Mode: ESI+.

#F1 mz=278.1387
142.0858 100 C7H12NO2+
149.0956 92 C10H13O+
114.0909 75 C6H12NO+
121.0644 45 C8H9O+
170.0806 23 C8H12NO3+
84.0805 23 C5H10N+
177.0908 11 C11H13O2+
102.0545 10 C4H8NO2+
109.0644 9 C7H9O+
100.0390 8 C4H6NO2+
Interpretation: Ion C15H20NO4+, likely [M+H]+ of C15H19NO4; structure open. Confidence 0.97. Observed at 13.3 min. Energy setting: 35.

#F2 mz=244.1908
55.0539 100 C4H7+
83.0852 71 C6H11+
69.0695 67 C5H9+
81.0695 65 C6H9+
67.0540 40 C5H7+
95.0852 35 C7H11+
163.1475 27 C12H19+ loss of CH7NO3
107.0852 25 C8H11+
55.0601 25
97.1009 23 C7H13+
Interpretation: Composition C13H26NO3+; not identified further. Confidence 1.00. Observed at 13.2 min. Energy setting: 35.

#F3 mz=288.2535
106.0858 100 C4H12NO2+
88.0754 82 C4H10NO+
70.0648 21 C4H8N+
57.0697 9 C4H9+
227.2000 8 C14H27O2+ loss of C2H7NO
288.2527 7 C16H34NO3+ precursor
71.0852 4 C5H11+
95.0853 4 C7H11+
Interpretation: [M+H]+, C16H33NO3, CCCCCCCCCCCC(=O)N(CCO)CCO, Lauryl diethanolamide [level 2] Chain isomers are possible. Observed at 13.3 min. Energy setting: 35.

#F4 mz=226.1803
81.0696 100 C6H9+
55.0540 74 C4H7+
91.0538 69 C7H7+
95.0851 64 C7H11+
67.0539 54 C5H7+
79.0539 51 C6H7+
93.0694 45 C7H9+
70.0396 42
69.0696 35 C5H9+
57.0697 31 C4H9+
Interpretation: Composition C13H24NO2+; not identified further. Confidence 1.00. Observed at 13.3 min. Energy setting: 35.

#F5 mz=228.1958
95.0852 100 C7H11+
81.0696 62 C6H9+
67.0540 60 C5H7+
55.0540 49 C4H7+
109.1007 33 C8H13+
83.0852 31 C6H11+
69.0696 25 C5H9+
145.9663 19
104.9919 17
97.1010 16 C7H13+
Interpretation: Composition C13H26NO2+; not identified further. Confidence 1.00. Observed at 13.3 min. Energy setting: 35.

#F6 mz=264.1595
149.0957 100 C10H13O+
150.0990 32
121.0645 31 C8H9O+
88.0754 30 C4H10NO+
151.1017 29
102.0912 21 C5H12NO+
89.0786 16
128.1068 15 C7H14NO+
129.1100 12
122.0675 11
Interpretation: Ion C15H22NO3+, likely [M+H]+ of C15H21NO3; structure open. Confidence 0.98. Observed at 13.3 min. Energy setting: 35.
Possible structures for C15H21NO3 [M+H]+ (probability): 6% 2-(4-methoxyphenyl)-2-methyl-1-morpholin-4-ylpropan-1-one, COc1ccc(C(C)(C)C(=O)N2CCOCC2)cc1; 4% 1-(4-methoxyphenyl)-2-methyl-2-morpholin-4-ylpropan-1-one, COc1ccc(C(=O)C(C)(C)N2CCOCC2)cc1; 3% 2-(2-methoxyphenyl)-2-methyl-1-morpholin-4-ylpropan-1-one, COc1ccccc1C(C)(C)C(=O)N1CCOCC1; 87% none of these

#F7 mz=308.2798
89.0594 100
151.0960 64 C6H15O4+
57.0696 60 C4H9+
71.0853 27 C5H11+
85.1009 23 C6H13+
133.0856 22
69.0929 21
116.0138 20
144.8867 19
77.0294 19
Interpretation: Ion C16H38NO4+, likely [M+NH4]+ of C16H34O4; structure open. Confidence 0.92. Observed at 13.3 min. Energy setting: 35.
Possible structures for C16H34O4 [M+NH4]+ (probability): 48% 2-[2-(2-decoxyethoxy)ethoxy]ethanol, CCCCCCCCCCOCCOCCOCCO; 52% none of these

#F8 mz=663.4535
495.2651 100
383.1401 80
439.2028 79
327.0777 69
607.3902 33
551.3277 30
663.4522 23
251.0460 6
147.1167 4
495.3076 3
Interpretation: No annotation. Observed at 13.3 min. Energy setting: 35.

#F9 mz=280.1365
165.0727 100 C10H13S+
88.0753 86 C4H10NO+ (*N1CCOCC1)
128.1066 46 C7H14NO+ (*C(C)(C)N1CCOCC1)
117.0695 33 C9H9+
149.0958 28
280.1359 22 C15H22NO2S+ precursor
70.0648 18 C4H8N+
137.0415 12 C8H9S+
146.0721 11 C10H10O+•
121.0647 10
Interpretation: [M+H]+ of 2-Methyl-4'-(methylthio)-2-morpholinopropiophenone (C15H21NO2S); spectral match. CSc1ccc(C(=O)C(C)(C)N2CCOCC2)cc1. Observed at 13.3 min. Energy setting: 35.

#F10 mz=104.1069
104.1066 100 C5H14NO+ precursor
60.0805 69 C3H10N+ protonated trimethylamine
58.0648 28 C3H8N+ dimethyliminium
45.0333 27 C2H5O+ loss of C3H9N
44.0493 14 C2H6N+ loss of C3H8O
45.0571 6
59.0727 2
73.8914 2
Interpretation: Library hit: Choline; C5H14NO; [M]+; C[N+](C)(C)CCO. Isomers are not excluded. Observed at 13.3 min. Energy setting: 35.

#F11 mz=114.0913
44.0493 100 C2H6N+ loss of C4H6O
114.0909 52 C6H12NO+ precursor
44.0129 18 CH2NO+ loss of C5H10
41.0384 14 C3H5+ loss of C3H7NO
55.0540 11 C4H7+ loss of C2H5NO
79.0539 11 C6H7+ loss of H2O + NH3
43.0290 9
69.0696 8 C5H9+ loss of CH3NO
84.0804 6 C5H10N+ loss of CH2O
96.0805 5 C6H10N+ loss of H2O
Interpretation: Composition C6H12NO+; not identified further. Likely class: Lactams. Confidence 1.00. Observed at 13.3 min. Energy setting: 35.

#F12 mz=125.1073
125.1069 100 C7H13N2+ precursor
69.0444 53 C3H5N2+ loss of C4H8
110.0834 24
109.0756 24 C6H9N2+ loss of CH4
57.0696 22 C4H9+ loss of C3H4N2
42.0336 11 C2H4N+ loss of C5H9N
95.0600 7 C5H7N2+ loss of C2H6
84.0440 6
41.0384 4 C3H5+ loss of C4H8N2
107.0599 4
Interpretation: Composition C7H13N2+; not identified further. Confidence 1.00. Observed at 13.3 min. Energy setting: 35.

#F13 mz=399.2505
199.0725 100 C6H16O5P+
57.0696 83 C4H9+
55.0540 53 C4H7+
83.0852 32 C6H11+
299.1614 25 C12H28O6P+
101.0957 17 C6H13O+
98.9838 16 H4O4P+
143.0100 12 C2H8O5P+
124.9997 9 C2H6O4P+
59.0489 5 C3H7O+
Interpretation: Tri(butoxyethyl)phosphate, CCCCOCCOP(=O)(OCCOCCCC)OCCOCCCC or a close isomer (C18H39O7P, [M+H]+). Likely class: Organic phosphoric acids and derivatives. Confidence 0.96. Observed at 13.3 min. Energy setting: 35.
Possible structures for C18H39O7P [M+H]+ (probability): 48% Tri(butoxyethyl)phosphate, CCCCOCCOP(=O)(OCCOCCCC)OCCOCCCC; 52% none of these

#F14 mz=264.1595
149.0958 100 C10H13O+
88.0754 51 C4H10NO+
128.1066 28 C7H14NO+
121.0644 26 C8H9O+
264.1592 14 C15H22NO3+ precursor
70.0648 7 C4H8N+
109.0644 7 C7H9O+
177.0907 3
Interpretation: Composition C15H22NO3+; not identified further. Confidence 1.00. Observed at 13.3 min. Energy setting: 35.

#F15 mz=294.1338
149.0958 100 C10H13O+
130.0859 29 C6H12NO2+
121.0644 18 C8H9O+
72.0441 18 C3H6NO+
73.0282 14 C3H5O2+
248.1276 13 C14H18NO3+ loss of CH2O2
109.0646 8 C7H9O+
202.1226 6 C13H16NO+ loss of C2H4O4
84.0804 5 C5H10N+
177.0905 4 C11H13O2+
Interpretation: Ion C15H20NO5+, likely [M+H]+ of C15H19NO5; structure open. Confidence 0.97. Observed at 13.3 min. Energy setting: 35.

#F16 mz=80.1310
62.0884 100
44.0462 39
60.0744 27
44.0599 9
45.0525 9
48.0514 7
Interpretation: Unknown. Observed at 13.3 min. Energy setting: 35.

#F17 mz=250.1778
88.0754 100 C4H10NO+
135.0802 94 C9H11O+
121.0645 88 C8H9O+
143.9721 70
78.9242 64
45.8990 62
Interpretation: Composition C13H25NNaO2+; not identified further. Another ion of the same compound would help confirm this. Confidence 0.98. Observed at 13.3 min. Energy setting: 35.

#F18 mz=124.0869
124.0865 100 C6H10N3+ precursor
42.0337 84 C2H4N+ loss of C4H6N2
83.0600 37 C4H7N2+ loss of C2H3N
66.0336 5 C4H4N+ loss of C2H6N2
47.0692 4
107.0603 4 C6H7N2+ loss of NH3
Interpretation: Composition C6H10N3+; not identified further. Confidence 0.98. Observed at 13.3 min. Energy setting: 35.

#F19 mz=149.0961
121.0644 100 C8H9O+ loss of C2H4
91.0539 49 C7H7+ loss of C3H6O
149.0956 48 C10H13O+ precursor
105.0331 27 C7H5O+ loss of C3H8
109.0644 27 C7H9O+ loss of C3H4
95.0487 22 C6H7O+ loss of C4H6
41.0384 18 C3H5+
77.0382 15 C6H5+ loss of C4H8O
65.0383 14 C5H5+ loss of C5H8O
94.0413 11 C6H6O+•
Interpretation: Composition C10H13O+; not identified further. Confidence 1.00. Observed at 13.3 min. Energy setting: 35.

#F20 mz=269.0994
269.0989 100 C17H17OS+ precursor
241.0678 49 C15H13OS+ loss of C2H4
104.9918 45
213.0362 38 C13H9OS+ loss of C4H8
137.0052 9 C7H5OS+
240.0596 8 C15H12OS+•
225.0364 8 C14H9OS+ loss of C3H8
79.0543 7 C6H7+
111.0579 7
259.2439 7
Interpretation: 2,4-Diethyl-thioxanthen-9-one, CCc1cc(CC)c2sc3ccccc3c(=O)c2c1 or a close isomer (C17H16OS, [M+H]+). Likely class: Benzothiophenes. Confidence 0.90. Observed at 13.3 min. Energy setting: 35.
Possible structures for C17H16OS [M+H]+ (probability): 37% 2,4-Diethyl-thioxanthen-9-one, CCc1cc(CC)c2sc3ccccc3c(=O)c2c1; 63% none of these

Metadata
Sample origin: Homo sapiens
Acquired on: Thermo Orbitrap Fusion Lumos Tribrid
Material: bone marrow serum
Clinical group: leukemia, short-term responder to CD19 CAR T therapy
Time: day 28 after CAR T infusion
Method: HILIC positive
Treatment: CD19 CAR T cell therapy
This injection: outcome: Short term responders
Title: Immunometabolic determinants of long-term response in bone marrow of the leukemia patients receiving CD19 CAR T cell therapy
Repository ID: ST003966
